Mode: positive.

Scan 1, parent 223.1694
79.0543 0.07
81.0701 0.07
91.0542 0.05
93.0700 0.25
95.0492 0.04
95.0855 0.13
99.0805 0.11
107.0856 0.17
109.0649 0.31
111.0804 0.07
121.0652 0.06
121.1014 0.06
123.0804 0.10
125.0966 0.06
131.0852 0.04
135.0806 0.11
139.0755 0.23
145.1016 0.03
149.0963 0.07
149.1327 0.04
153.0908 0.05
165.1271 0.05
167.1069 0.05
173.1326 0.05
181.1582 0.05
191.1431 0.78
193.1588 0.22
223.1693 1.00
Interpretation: Composition C14H23O2+; not identified further. Retention time: 633 s.
Peaks: 223.1693 C14H23O2+ precursor | 193.1588 C13H21O+ (CH2O lost) | 191.1431 C13H19O+ (CH4O lost) | 181.1582 C12H21O+ (C2H2O lost) | 173.1326 C13H17+ (CH6O2 lost) | 167.1069 C10H15O2+ (C4H8 lost) | 165.1271 C11H17O+ (C3H6O lost) | 153.0908 C9H13O2+ (C5H10 lost) | 149.1327 C11H17+ (C3H6O2 lost) | 149.0963 C10H13O+ (C4H10O lost) | 145.1016 C11H13+ (C3H10O2 lost) | 139.0755 C8H11O2+ (C6H12 lost) | 135.0806 C9H11O+ (C5H12O lost) | 125.0966 C8H13O+ (C6H10O lost) | 123.0804 C8H11O+ | 121.1014 C9H13+ | 121.0652 C8H9O+ | 111.0804 C7H11O+ | 109.0649 C7H9O+ | 107.0856 C8H11+ | 99.0805 C6H11O+ | 95.0855 C7H11+ | 95.0492 C6H7O+ | 93.0700 C7H9+ | 91.0542 C7H7+ | 81.0701 C6H9+ | 79.0543 C6H7+

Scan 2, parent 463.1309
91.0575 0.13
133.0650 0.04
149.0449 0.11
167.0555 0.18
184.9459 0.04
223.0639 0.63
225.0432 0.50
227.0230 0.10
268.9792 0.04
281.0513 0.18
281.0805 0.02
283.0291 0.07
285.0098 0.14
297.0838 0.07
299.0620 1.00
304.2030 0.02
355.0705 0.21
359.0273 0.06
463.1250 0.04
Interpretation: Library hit: c1ccc2c(c1S(=O)(=O)N1C(C)CN(c3ccc(OC(F)(F)F)cc3)CC1C)CC(C(=O)O)C2; C23H25F3N2O5S; [M+H-2H2O]+. Retention time: 646 s.
Peaks: 463.1250 C23H22F3N2O3S+ precursor | 355.0705 C19H13F2N2OS+ | 299.0620 C16H9F2N2O2+ | 297.0838 C17H11F2N2O+ | 91.0575 C4H11S+

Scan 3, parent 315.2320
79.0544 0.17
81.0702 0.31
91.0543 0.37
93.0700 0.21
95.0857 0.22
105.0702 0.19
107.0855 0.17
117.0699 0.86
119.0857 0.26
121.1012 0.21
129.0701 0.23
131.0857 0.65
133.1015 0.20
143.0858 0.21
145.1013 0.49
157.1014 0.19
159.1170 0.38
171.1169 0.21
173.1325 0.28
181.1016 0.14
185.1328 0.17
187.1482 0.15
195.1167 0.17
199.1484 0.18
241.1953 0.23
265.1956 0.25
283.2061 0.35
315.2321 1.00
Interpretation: Composition C21H31O2+; not identified further. Retention time: 657 s.
Peaks: 315.2321 C21H31O2+ precursor | 283.2061 C20H27O+ (CH4O lost) | 265.1956 C20H25+ (CH6O2 lost) | 241.1953 C18H25+ (C3H6O2 lost) | 199.1484 C15H19+ | 187.1482 C14H19+ | 185.1328 C14H17+ | 173.1325 C13H17+ | 171.1169 C13H15+ | 159.1170 C12H15+ | 157.1014 C12H13+ | 145.1013 C11H13+ | 143.0858 C11H11+ | 133.1015 C10H13+ | 131.0857 C10H11+ | 129.0701 C10H9+ | 121.1012 C9H13+ | 119.0857 C9H11+ | 117.0699 C9H9+ | 107.0855 C8H11+ | 105.0702 C8H9+ | 95.0857 C7H11+ | 93.0700 C7H9+ | 91.0543 C7H7+ | 81.0702 C6H9+ | 79.0544 C6H7+

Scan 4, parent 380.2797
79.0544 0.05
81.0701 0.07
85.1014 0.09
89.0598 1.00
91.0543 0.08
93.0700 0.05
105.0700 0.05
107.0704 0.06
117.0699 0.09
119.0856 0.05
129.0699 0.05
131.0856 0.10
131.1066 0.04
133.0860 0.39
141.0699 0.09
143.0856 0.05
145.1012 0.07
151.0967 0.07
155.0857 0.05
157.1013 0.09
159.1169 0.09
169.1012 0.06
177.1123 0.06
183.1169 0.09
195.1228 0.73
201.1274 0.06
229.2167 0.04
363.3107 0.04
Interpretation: C22H38NO4+; most likely C22H34O4 as [M+NH4]+. No structure assigned. Retention time: 639 s.
Peaks: 201.1274 C14H17O+ | 183.1169 C14H15+ | 169.1012 C13H13+ | 159.1169 C12H15+ | 157.1013 C12H13+ | 155.0857 C12H11+ | 151.0967 C6H15O4+ | 145.1012 C11H13+ | 143.0856 C11H11+ | 141.0699 C11H9+ | 131.0856 C10H11+ | 129.0699 C10H9+ | 119.0856 C9H11+ | 117.0699 C9H9+ | 107.0704 C4H11O3+ | 105.0700 C8H9+ | 93.0700 C7H9+ | 91.0543 C7H7+ | 85.1014 C6H13+ | 81.0701 C6H9+ | 79.0544 C6H7+

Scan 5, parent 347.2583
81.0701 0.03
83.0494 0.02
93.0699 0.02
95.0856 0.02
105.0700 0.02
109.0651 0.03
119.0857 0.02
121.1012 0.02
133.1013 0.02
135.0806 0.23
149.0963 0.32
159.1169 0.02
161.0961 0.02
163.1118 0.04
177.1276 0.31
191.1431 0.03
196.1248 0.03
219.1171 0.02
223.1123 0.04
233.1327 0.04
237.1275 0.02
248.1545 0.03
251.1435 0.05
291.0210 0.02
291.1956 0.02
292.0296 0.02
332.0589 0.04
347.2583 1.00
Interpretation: Composition C22H35O3+; not identified further. Retention time: 644 s.
Peaks: 347.2583 C22H35O3+ precursor | 291.1956 C18H27O3+ (C4H8 lost) | 191.1431 C13H19O+ | 177.1276 C12H17O+ | 163.1118 C11H15O+ | 161.0961 C11H13O+ | 159.1169 C12H15+ | 149.0963 C10H13O+ | 135.0806 C9H11O+ | 133.1013 C10H13+ | 121.1012 C9H13+ | 119.0857 C9H11+ | 109.0651 C7H9O+ | 105.0700 C8H9+ | 95.0856 C7H11+ | 93.0699 C7H9+ | 83.0494 C5H7O+ | 81.0701 C6H9+

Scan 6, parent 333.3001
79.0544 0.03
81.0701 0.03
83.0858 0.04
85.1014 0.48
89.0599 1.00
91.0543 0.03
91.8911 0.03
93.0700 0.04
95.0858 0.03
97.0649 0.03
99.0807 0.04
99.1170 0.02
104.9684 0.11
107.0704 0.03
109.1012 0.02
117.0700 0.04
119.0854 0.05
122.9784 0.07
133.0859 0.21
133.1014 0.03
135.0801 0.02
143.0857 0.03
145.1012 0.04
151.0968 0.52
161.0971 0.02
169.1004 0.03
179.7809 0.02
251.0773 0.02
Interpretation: C19H41O4+; most likely C19H40O4 as [M+H]+. No structure assigned. Class: Organooxygen compounds. Retention time: 645 s.
Structure candidates for C19H40O4 [M+H]+, most likely first: 2-[2-(2-tridecoxyethoxy)ethoxy]ethanol, CCCCCCCCCCCCCOCCOCCOCCO: 0.51 | not listed: 0.49
Peaks: 151.0968 C6H15O4+ | 119.0854 C9H11+ | 85.1014 C6H13+

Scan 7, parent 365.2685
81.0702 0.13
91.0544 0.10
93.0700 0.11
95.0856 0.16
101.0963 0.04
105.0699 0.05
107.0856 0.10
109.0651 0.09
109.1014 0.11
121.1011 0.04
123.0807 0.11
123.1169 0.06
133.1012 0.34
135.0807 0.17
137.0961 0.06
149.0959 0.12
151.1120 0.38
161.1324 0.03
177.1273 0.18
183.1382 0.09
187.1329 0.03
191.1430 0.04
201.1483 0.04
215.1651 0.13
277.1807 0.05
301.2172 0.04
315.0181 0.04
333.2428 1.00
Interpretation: C22H37O4+; most likely C22H36O4 as [M+H]+. No structure assigned. Retention time: 657 s.
Peaks: 333.2428 C21H33O3+ (CH4O lost) | 277.1807 C17H25O3+ (C5H12O lost) | 215.1651 C12H23O3+ | 201.1483 C11H21O3+ | 183.1382 C11H19O2+ | 177.1273 C12H17O+ | 151.1120 C10H15O+ | 149.0959 C10H13O+ | 137.0961 C9H13O+ | 135.0807 C9H11O+ | 133.1012 C10H13+ | 123.1169 C9H15+ | 123.0807 C8H11O+ | 109.1014 C8H13+ | 109.0651 C7H9O+ | 107.0856 C8H11+ | 105.0699 C8H9+ | 95.0856 C7H11+ | 93.0700 C7H9+ | 91.0544 C7H7+ | 81.0702 C6H9+

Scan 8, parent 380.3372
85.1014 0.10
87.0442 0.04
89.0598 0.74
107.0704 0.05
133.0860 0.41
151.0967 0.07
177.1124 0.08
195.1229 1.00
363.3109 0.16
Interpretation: [M+NH4]+ of C20H42O5: 3,6,9,12-Tetraoxatetracosan-1-ol, CCCCCCCCCCCCOCCOCCOCCOCCO, or an isomer much like it. Retention time: 631 s.
Structure candidates for C20H42O5 [M+NH4]+, most likely first: 3,6,9,12-Tetraoxatetracosan-1-ol, CCCCCCCCCCCCOCCOCCOCCOCCO: 0.41 | 2-[2-[2-[2-(3-methylundecoxy)ethoxy]ethoxy]ethoxy]ethanol, CCCCCCCCC(C)CCOCCOCCOCCOCCO: 0.06 | not listed: 0.53
Peaks: 363.3109 C20H43O5+ (NH3 lost) | 195.1229 C8H19O5+ | 151.0967 C6H15O4+ | 107.0704 C4H11O3+ | 85.1014 C6H13+

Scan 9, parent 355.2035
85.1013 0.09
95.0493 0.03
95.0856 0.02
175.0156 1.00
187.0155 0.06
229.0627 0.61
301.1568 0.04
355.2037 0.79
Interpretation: C19H32O4P+; most likely C19H31O4P as [M+H]+. No structure assigned. Class: Organic phosphoric acids and derivatives. Retention time: 637 s.
Peaks: 355.2037 C19H32O4P+ precursor | 229.0627 C10H14O4P+ | 187.0155 C7H8O4P+ | 175.0156 C6H8O4P+ | 85.1013 C6H13+

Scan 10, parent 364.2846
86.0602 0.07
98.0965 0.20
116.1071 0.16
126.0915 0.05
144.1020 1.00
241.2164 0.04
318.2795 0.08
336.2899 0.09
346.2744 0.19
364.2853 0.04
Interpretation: Composition C22H38NO3+; not identified further. Retention time: 635 s.
Peaks: 364.2853 C22H38NO3+ precursor | 346.2744 C22H36NO2+ (H2O lost) | 336.2899 C21H38NO2+ (CO lost) | 318.2795 C21H36NO+ (CH2O2 lost) | 144.1020 C7H14NO2+ | 126.0915 C7H12NO+ | 116.1071 C6H14NO+ | 98.0965 C6H12N+ | 86.0602 C4H8NO+

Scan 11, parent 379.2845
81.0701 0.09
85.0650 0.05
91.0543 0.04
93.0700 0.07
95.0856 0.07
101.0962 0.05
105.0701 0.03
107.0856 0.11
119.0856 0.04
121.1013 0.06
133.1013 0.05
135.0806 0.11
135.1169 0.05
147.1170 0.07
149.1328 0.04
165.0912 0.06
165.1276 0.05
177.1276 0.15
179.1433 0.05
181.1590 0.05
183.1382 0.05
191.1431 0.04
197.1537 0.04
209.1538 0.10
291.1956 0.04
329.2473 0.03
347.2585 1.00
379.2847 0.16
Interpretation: Composition C23H39O4+; not identified further. Retention time: 645 s.
Peaks: 379.2847 C23H39O4+ precursor | 347.2585 C22H35O3+ (CH4O lost) | 291.1956 C18H27O3+ (C5H12O lost) | 209.1538 C13H21O2+ | 183.1382 C11H19O2+ | 181.1590 C12H21O+ | 179.1433 C12H19O+ | 177.1276 C12H17O+ | 165.1276 C11H17O+ | 165.0912 C10H13O2+ | 149.1328 C11H17+ | 147.1170 C11H15+ | 135.1169 C10H15+ | 135.0806 C9H11O+ | 133.1013 C10H13+ | 121.1013 C9H13+ | 107.0856 C8H11+ | 101.0962 C6H13O+ | 95.0856 C7H11+ | 93.0700 C7H9+ | 85.0650 C5H9O+ | 81.0701 C6H9+

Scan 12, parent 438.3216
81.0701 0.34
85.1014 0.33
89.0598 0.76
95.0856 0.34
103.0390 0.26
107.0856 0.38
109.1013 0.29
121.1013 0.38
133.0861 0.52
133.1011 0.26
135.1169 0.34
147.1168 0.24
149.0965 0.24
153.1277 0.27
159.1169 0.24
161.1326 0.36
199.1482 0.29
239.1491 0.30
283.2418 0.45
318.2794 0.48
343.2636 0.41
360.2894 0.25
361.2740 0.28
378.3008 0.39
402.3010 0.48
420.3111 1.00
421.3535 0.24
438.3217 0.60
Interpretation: Composition C25H44NO5+; not identified further. Retention time: 639 s.
Peaks: 438.3217 C25H44NO5+ precursor | 420.3111 C25H42NO4+ (H2O lost) | 402.3010 C25H40NO3+ (2 H2O lost) | 378.3008 C23H40NO3+ (C2H4O2 lost) | 361.2740 C23H37O3+ (C2H7NO2 lost) | 360.2894 C23H38NO2+ (C2H6O3 lost) | 343.2636 C23H35O2+ (C2H9NO3 lost) | 318.2794 C21H36NO+ | 199.1482 C15H19+ | 161.1326 C12H17+ | 159.1169 C12H15+ | 153.1277 C10H17O+ | 149.0965 C10H13O+ | 147.1168 C11H15+ | 135.1169 C10H15+ | 133.1011 C10H13+ | 121.1013 C9H13+ | 109.1013 C8H13+ | 107.0856 C8H11+ | 103.0390 C4H7O3+ | 95.0856 C7H11+ | 85.1014 C6H13+ | 81.0701 C6H9+

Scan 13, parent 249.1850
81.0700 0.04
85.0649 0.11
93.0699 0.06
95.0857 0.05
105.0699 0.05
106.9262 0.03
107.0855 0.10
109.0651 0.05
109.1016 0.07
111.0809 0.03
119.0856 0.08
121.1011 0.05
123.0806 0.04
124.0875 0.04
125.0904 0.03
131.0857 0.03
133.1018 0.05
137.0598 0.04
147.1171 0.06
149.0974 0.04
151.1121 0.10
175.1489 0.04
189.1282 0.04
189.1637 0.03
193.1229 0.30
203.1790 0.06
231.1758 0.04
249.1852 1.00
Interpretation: Composition C16H25O2+; not identified further. Retention time: 639 s.
Peaks: 249.1852 C16H25O2+ precursor | 203.1790 C15H23+ (CH2O2 lost) | 193.1229 C12H17O2+ (C4H8 lost) | 189.1637 C14H21+ (C2H4O2 lost) | 189.1282 C13H17O+ (C3H8O lost) | 175.1489 C13H19+ (C3H6O2 lost) | 151.1121 C10H15O+ (C6H10O lost) | 147.1171 C11H15+ | 137.0598 C8H9O2+ | 133.1018 C10H13+ | 131.0857 C10H11+ | 123.0806 C8H11O+ | 121.1011 C9H13+ | 119.0856 C9H11+ | 111.0809 C7H11O+ | 109.1016 C8H13+ | 109.0651 C7H9O+ | 107.0855 C8H11+ | 105.0699 C8H9+ | 95.0857 C7H11+ | 93.0699 C7H9+ | 85.0649 C5H9O+ | 81.0700 C6H9+

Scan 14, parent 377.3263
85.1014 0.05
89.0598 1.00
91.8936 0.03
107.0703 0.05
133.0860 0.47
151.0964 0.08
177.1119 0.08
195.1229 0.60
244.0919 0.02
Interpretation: C21H45O5+; most likely C21H44O5 as [M+H]+. No structure assigned. Class: Organooxygen compounds. Retention time: 653 s.
Structure candidates for C21H44O5 [M+H]+, most likely first: 2-[2-[2-(2-tridecoxyethoxy)ethoxy]ethoxy]ethanol, CCCCCCCCCCCCCOCCOCCOCCOCCO: 0.43 | 2-[2-[2-[2-(11-methyldodecoxy)ethoxy]ethoxy]ethoxy]ethanol, CC(C)CCCCCCCCCCOCCOCCOCCOCCO: 0.05 | not listed: 0.52
Peaks: 195.1229 C8H19O5+ | 151.0964 C6H15O4+ | 107.0703 C4H11O3+ | 85.1014 C6H13+

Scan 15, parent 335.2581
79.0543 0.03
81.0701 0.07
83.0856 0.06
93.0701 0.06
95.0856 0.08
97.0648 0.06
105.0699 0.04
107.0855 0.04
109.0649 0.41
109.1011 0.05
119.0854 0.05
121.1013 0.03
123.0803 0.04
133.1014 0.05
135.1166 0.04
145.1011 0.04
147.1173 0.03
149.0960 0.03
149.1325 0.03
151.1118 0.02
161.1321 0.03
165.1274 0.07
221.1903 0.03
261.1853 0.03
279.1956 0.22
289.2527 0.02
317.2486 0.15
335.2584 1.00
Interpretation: Composition C21H35O3+; not identified further. Retention time: 656 s.
Peaks: 335.2584 C21H35O3+ precursor | 317.2486 C21H33O2+ (H2O lost) | 289.2527 C20H33O+ (CH2O2 lost) | 279.1956 C17H27O3+ (C4H8 lost) | 261.1853 C17H25O2+ (C4H10O lost) | 221.1903 C15H25O+ | 165.1274 C11H17O+ | 161.1321 C12H17+ | 151.1118 C10H15O+ | 149.1325 C11H17+ | 149.0960 C10H13O+ | 147.1173 C11H15+ | 145.1011 C11H13+ | 135.1166 C10H15+ | 133.1014 C10H13+ | 123.0803 C8H11O+ | 121.1013 C9H13+ | 119.0854 C9H11+ | 109.1011 C8H13+ | 109.0649 C7H9O+ | 107.0855 C8H11+ | 105.0699 C8H9+ | 97.0648 C6H9O+ | 95.0856 C7H11+ | 93.0701 C7H9+ | 83.0856 C6H11+ | 81.0701 C6H9+ | 79.0543 C6H7+

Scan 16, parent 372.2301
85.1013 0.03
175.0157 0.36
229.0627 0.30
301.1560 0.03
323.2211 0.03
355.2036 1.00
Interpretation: Composition C19H35NO4P+; not identified further. This ion alone may not settle the call. Retention time: 637 s.
Peaks: 355.2036 C19H32O4P+ (NH3 lost) | 229.0627 C10H14O4P+ | 175.0157 C6H8O4P+

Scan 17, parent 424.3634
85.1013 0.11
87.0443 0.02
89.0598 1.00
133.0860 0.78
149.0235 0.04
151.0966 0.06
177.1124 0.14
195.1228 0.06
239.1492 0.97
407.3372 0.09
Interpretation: [M+NH4]+ of C22H46O6: Laureth-5, CCCCCCCCCCCCOCCOCCOCCOCCOCCO, or an isomer much like it. Class: Organooxygen compounds. Retention time: 631 s.
Structure candidates for C22H46O6 [M+NH4]+, most likely first: Laureth-5, CCCCCCCCCCCCOCCOCCOCCOCCOCCO: 0.49 | not listed: 0.51
Peaks: 407.3372 C22H47O6+ (NH3 lost) | 239.1492 C10H23O6+ | 195.1228 C8H19O5+ | 151.0966 C6H15O4+ | 85.1013 C6H13+

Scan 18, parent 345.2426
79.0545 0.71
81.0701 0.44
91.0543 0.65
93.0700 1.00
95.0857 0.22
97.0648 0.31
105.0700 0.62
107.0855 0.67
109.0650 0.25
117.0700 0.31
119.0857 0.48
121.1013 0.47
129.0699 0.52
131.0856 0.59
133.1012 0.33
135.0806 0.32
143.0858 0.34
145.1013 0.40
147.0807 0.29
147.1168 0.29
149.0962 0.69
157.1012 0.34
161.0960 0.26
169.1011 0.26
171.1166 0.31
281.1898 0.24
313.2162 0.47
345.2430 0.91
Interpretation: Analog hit: 4-Androsten-11beta-ol-3,17-dione | CC12CC(O)C3C(CCC4=CC(=O)CCC43C)C1CCC2=O | [M+H]+ | delta +42.0470 | +C3H6. Ion C22H33O3+, neutral C22H32O3. The scaffold is a hypothesis. Retention time: 647 s.
Peaks: 345.2430 C22H33O3+ precursor | 171.1166 C13H15+ | 169.1011 C13H13+ | 161.0960 C11H13O+ | 157.1012 C12H13+ | 149.0962 C10H13O+ | 147.1168 C11H15+ | 147.0807 C10H11O+ | 145.1013 C11H13+ | 143.0858 C11H11+ | 135.0806 C9H11O+ | 133.1012 C10H13+ | 131.0856 C10H11+ | 129.0699 C10H9+ | 121.1013 C9H13+ | 119.0857 C9H11+ | 117.0700 C9H9+ | 109.0650 C7H9O+ | 107.0855 C8H11+ | 105.0700 C8H9+ | 97.0648 C6H9O+ | 95.0857 C7H11+ | 93.0700 C7H9+ | 91.0543 C7H7+ | 81.0701 C6H9+ | 79.0545 C6H7+

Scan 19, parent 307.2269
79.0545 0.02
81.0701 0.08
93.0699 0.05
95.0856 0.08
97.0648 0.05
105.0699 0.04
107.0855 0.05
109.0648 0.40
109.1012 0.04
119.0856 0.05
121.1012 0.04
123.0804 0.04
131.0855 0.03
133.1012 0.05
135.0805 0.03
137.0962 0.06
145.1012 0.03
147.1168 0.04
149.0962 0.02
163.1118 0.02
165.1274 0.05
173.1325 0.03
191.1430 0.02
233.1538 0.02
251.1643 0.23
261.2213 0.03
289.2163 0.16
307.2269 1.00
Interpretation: Composition C19H31O3+; not identified further. Retention time: 638 s.
Peaks: 307.2269 C19H31O3+ precursor | 289.2163 C19H29O2+ (H2O lost) | 261.2213 C18H29O+ (CH2O2 lost) | 251.1643 C15H23O3+ (C4H8 lost) | 233.1538 C15H21O2+ (C4H10O lost) | 191.1430 C13H19O+ | 173.1325 C13H17+ | 165.1274 C11H17O+ | 163.1118 C11H15O+ | 149.0962 C10H13O+ | 147.1168 C11H15+ | 145.1012 C11H13+ | 137.0962 C9H13O+ | 135.0805 C9H11O+ | 133.1012 C10H13+ | 131.0855 C10H11+ | 123.0804 C8H11O+ | 121.1012 C9H13+ | 119.0856 C9H11+ | 109.1012 C8H13+ | 109.0648 C7H9O+ | 107.0855 C8H11+ | 105.0699 C8H9+ | 97.0648 C6H9O+ | 95.0856 C7H11+ | 93.0699 C7H9+ | 81.0701 C6H9+ | 79.0545 C6H7+

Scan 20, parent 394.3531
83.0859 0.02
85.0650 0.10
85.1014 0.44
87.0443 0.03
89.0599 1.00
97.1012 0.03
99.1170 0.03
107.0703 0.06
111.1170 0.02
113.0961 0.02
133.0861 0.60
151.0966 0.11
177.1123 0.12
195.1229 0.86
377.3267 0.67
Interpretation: C21H48NO5+; most likely C21H44O5 as [M+NH4]+. No structure assigned. Class: Organooxygen compounds. Retention time: 642 s.
Structure candidates for C21H44O5 [M+NH4]+, most likely first: 2-[2-[2-(2-tridecoxyethoxy)ethoxy]ethoxy]ethanol, CCCCCCCCCCCCCOCCOCCOCCOCCO: 0.13 | 2-[2-[2-(2-tridecan-7-yloxyethoxy)ethoxy]ethoxy]ethanol, CCCCCCC(CCCCCC)OCCOCCOCCOCCO: 0.06 | CCCCCCCCCCCC(C)OCCOCCOCCOCCO (in silico): 0.04 | not listed: 0.77
Peaks: 377.3267 C21H45O5+ (NH3 lost) | 195.1229 C8H19O5+ | 151.0966 C6H15O4+ | 107.0703 C4H11O3+ | 85.1014 C6H13+ | 85.0650 C5H9O+

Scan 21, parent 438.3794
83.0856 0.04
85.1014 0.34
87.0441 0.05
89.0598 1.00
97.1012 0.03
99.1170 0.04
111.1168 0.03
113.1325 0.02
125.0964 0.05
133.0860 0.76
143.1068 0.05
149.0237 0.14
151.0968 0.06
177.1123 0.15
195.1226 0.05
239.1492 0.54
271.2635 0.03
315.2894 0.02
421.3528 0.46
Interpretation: C23H52NO6+; most likely C23H48O6 as [M+NH4]+. No structure assigned. Retention time: 642 s.
Structure candidates for C23H48O6 [M+NH4]+, most likely first: 2-[2-[2-[2-(2-tridecoxyethoxy)ethoxy]ethoxy]ethoxy]ethanol, CCCCCCCCCCCCCOCCOCCOCCOCCOCCO: 0.30 | not listed: 0.70
Peaks: 421.3528 C23H49O6+ (NH3 lost) | 239.1492 C10H23O6+ | 195.1226 C8H19O5+ | 151.0968 C6H15O4+ | 143.1068 C8H15O2+ | 125.0964 C8H13O+ | 87.0441 C4H7O2+ | 85.1014 C6H13+

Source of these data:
Source given for the study: Ocean Environmental Samples
Mass spectrometer: Q Exactive
Method: Q Exactive
Study: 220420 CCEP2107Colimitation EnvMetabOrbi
